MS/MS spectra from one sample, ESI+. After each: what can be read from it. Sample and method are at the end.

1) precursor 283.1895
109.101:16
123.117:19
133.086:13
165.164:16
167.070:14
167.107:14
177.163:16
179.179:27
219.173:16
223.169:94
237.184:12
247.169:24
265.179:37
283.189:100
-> C16H27O4+; most likely C16H26O4 as [M+H]+. No structure assigned. Estimated probability 0.87. Eluted at 174 s.
Annotated peaks: 283.189 = C16H27O4+ precursor; 265.179 = C16H25O3+ (loss of H2O); 247.169 = C16H23O2+ (loss of 2 H2O); 237.184 = C15H25O2+ (loss of CH2O2); 223.169 = C14H23O2+ (loss of C2H4O2); 219.173 = C15H23O+ (loss of CH2O2 + H2O); 179.179 = C13H23+; 177.163 = C13H21+; 167.107 = C10H15O2+; 167.070 = C9H11O3+; 165.164 = C12H21+; 123.117 = C9H15+; 109.101 = C8H13+

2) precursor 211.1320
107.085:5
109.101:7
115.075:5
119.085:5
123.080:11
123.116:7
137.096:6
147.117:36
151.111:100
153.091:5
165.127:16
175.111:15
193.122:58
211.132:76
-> C12H19O3+; most likely C12H18O3 as [M+H]+. No structure assigned. Estimated probability 0.84. Eluted at 302 s.
Annotated peaks: 211.132 = C12H19O3+ precursor; 193.122 = C12H17O2+ (loss of H2O); 175.111 = C12H15O+ (loss of 2 H2O); 165.127 = C11H17O+ (loss of CH2O2); 153.091 = C9H13O2+ (loss of C3H6O); 151.111 = C10H15O+ (loss of C2H4O2); 147.117 = C11H15+ (loss of CH2O2 + H2O); 137.096 = C9H13O+ (loss of C3H6O2); 123.116 = C9H15+ (loss of C3H4O3); 123.080 = C8H11O+ (loss of C4H8O2); 119.085 = C9H11+ (loss of C3H8O3); 115.075 = C6H11O2+ (loss of C6H8O); 109.101 = C8H13+; 107.085 = C8H11+

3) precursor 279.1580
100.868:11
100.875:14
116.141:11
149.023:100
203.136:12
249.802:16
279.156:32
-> C16H23O4+; most likely C16H22O4 as [M+H]+. No structure assigned. Class: Benzene and substituted derivatives. Estimated probability 0.91. Eluted at 149 s.
Annotated peaks: 279.156 = C16H23O4+ precursor; 149.023 = C8H5O3+
Structure candidates for C16H22O4 [M+H]+, most likely first: Octyl hydrogen phthalate, CCCCCCCCOC(=O)c1ccccc1C(=O)O, p=30%; Diisobutyl phthalate, CC(C)COC(=O)c1ccccc1C(=O)OCC(C)C, p=6%; Dibutyl phthalate, CCCCOC(=O)c1ccccc1C(=O)OCCCC, p=5%; something else, p=59%

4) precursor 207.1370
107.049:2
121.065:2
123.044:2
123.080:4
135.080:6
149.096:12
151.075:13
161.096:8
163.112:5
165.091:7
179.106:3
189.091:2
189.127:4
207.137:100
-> Composition C13H19O2+; not identified further. Estimated probability 0.98. Eluted at 209 s.
Annotated peaks: 207.137 = C13H19O2+ precursor; 189.127 = C13H17O+ (loss of H2O); 179.106 = C11H15O2+ (loss of C2H4); 165.091 = C10H13O2+ (loss of C3H6); 163.112 = C11H15O+ (loss of C2H4O); 161.096 = C11H13O+ (loss of C2H6O); 151.075 = C9H11O2+ (loss of C4H8); 149.096 = C10H13O+ (loss of C3H6O); 135.080 = C9H11O+ (loss of C4H8O); 123.080 = C8H11O+ (loss of C5H8O); 123.044 = C7H7O2+ (loss of C6H12); 121.065 = C8H9O+ (loss of C5H10O); 107.049 = C7H7O+

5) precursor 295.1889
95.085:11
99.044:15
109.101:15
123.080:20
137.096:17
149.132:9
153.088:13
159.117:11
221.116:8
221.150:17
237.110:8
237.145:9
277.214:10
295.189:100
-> Composition C17H27O4+; not identified further. Estimated probability 0.99. Eluted at 307 s.
Annotated peaks: 295.189 = C17H27O4+ precursor; 221.116 = C13H17O3+ (loss of C4H10O); 159.117 = C12H15+; 149.132 = C11H17+; 137.096 = C9H13O+; 123.080 = C8H11O+; 109.101 = C8H13+; 99.044 = C5H7O2+; 95.085 = C7H11+

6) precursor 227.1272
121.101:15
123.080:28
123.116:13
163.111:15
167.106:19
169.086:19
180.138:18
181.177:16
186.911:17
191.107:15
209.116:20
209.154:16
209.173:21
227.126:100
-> Composition C12H19O4+; not identified further. Estimated probability 0.97. Eluted at 252 s.
Annotated peaks: 227.126 = C12H19O4+ precursor; 209.116 = C12H17O3+ (loss of H2O); 191.107 = C12H15O2+ (loss of 2 H2O); 169.086 = C9H13O3+ (loss of C3H6O); 167.106 = C10H15O2+ (loss of C2H4O2); 163.111 = C11H15O+ (loss of CH2O2 + H2O); 123.116 = C9H15+; 123.080 = C8H11O+; 121.101 = C9H13+

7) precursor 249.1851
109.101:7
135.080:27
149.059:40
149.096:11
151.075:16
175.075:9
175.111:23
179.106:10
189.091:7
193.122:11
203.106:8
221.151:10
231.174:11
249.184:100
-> C16H25O2+; most likely C16H24O2 as [M+H]+. No structure assigned. Estimated probability 0.94. Eluted at 218 s.
Annotated peaks: 249.184 = C16H25O2+ precursor; 231.174 = C16H23O+ (loss of H2O); 193.122 = C12H17O2+ (loss of C4H8); 179.106 = C11H15O2+ (loss of C5H10); 175.111 = C12H15O+ (loss of C4H10O); 151.075 = C9H11O2+ (loss of C7H14); 149.096 = C10H13O+; 149.059 = C9H9O2+; 135.080 = C9H11O+; 109.101 = C8H13+

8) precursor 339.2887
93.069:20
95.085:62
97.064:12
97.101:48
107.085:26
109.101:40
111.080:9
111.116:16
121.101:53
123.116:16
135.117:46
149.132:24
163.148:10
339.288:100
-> Composition C21H39O3+; not identified further. Estimated probability 1.00. Eluted at 180 s.
Annotated peaks: 339.288 = C21H39O3+ precursor; 163.148 = C12H19+; 149.132 = C11H17+; 135.117 = C10H15+; 123.116 = C9H15+; 121.101 = C9H13+; 111.116 = C8H15+; 111.080 = C7H11O+; 109.101 = C8H13+; 107.085 = C8H11+; 97.101 = C7H13+; 97.064 = C6H9O+; 95.085 = C7H11+; 93.069 = C7H9+

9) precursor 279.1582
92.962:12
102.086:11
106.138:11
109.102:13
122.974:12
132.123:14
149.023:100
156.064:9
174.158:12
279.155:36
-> C16H23O4+; most likely C16H22O4 as [M+H]+. No structure assigned. Class: Benzene and substituted derivatives. Estimated probability 0.96. Eluted at 87 s.
Annotated peaks: 149.023 = C8H5O3+; 109.102 = C8H13+
Structure candidates for C16H22O4 [M+H]+, most likely first: Dibutyl phthalate, CCCCOC(=O)c1ccccc1C(=O)OCCCC, p=38%; Diisobutyl phthalate, CC(C)COC(=O)c1ccccc1C(=O)OCC(C)C, p=5%; Octyl hydrogen phthalate, CCCCCCCCOC(=O)c1ccccc1C(=O)O, p=4%; something else, p=53%

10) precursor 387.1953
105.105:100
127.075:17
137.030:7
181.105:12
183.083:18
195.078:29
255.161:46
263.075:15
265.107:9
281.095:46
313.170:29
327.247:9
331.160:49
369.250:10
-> Unassigned. Eluted at 289 s.

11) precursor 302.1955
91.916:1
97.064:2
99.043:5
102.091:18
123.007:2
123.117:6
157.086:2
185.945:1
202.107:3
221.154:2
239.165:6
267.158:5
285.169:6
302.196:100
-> Composition C15H28NO5+; not identified further. Estimated probability 0.91. Eluted at 173 s.
Annotated peaks: 302.196 = C15H28NO5+ precursor; 285.169 = C15H25O5+ (loss of NH3); 267.158 = C15H23O4+ (loss of H2O + NH3); 239.165 = C14H23O3+ (loss of CH5NO2); 221.154 = C14H21O2+ (loss of CH7NO3); 202.107 = C9H16NO4+; 157.086 = C8H13O3+; 123.117 = C9H15+; 99.043 = C5H7O2+; 97.064 = C6H9O+

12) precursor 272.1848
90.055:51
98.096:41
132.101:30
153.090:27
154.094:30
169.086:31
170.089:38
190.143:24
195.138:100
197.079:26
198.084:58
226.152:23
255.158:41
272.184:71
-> Composition C14H26NO4+; not identified further. Estimated probability 0.93. Eluted at 166 s.
Annotated peaks: 272.184 = C14H26NO4+ precursor; 255.158 = C14H23O4+ (loss of NH3); 195.138 = C12H19O2+ (loss of C2H7NO2); 190.143 = C9H20NO3+ (loss of C5H6O); 169.086 = C9H13O3+; 153.090 = C9H13O2+; 132.101 = C6H14NO2+; 98.096 = C6H12N+; 90.055 = C3H8NO2+

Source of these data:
Species: Homo sapiens
Mass spectrometer: LTQ Orbitrap Velos
Preparation in this study: MPLEx chloroform/methanol extraction, lipid (organic) phase analysed by LC-MS/MS on LTQ Orbitrap Velos, HSS T3 column, positive mode.
Sample metadata: material: primary human microvascular endothelial cells; method: lipidomics, positive mode, HSS T3 column, LTQ Orbitrap Velos; extract: MPLEx chloroform phase (lipids); time: 0 h; treatment: icMERS-CoV infection
Title: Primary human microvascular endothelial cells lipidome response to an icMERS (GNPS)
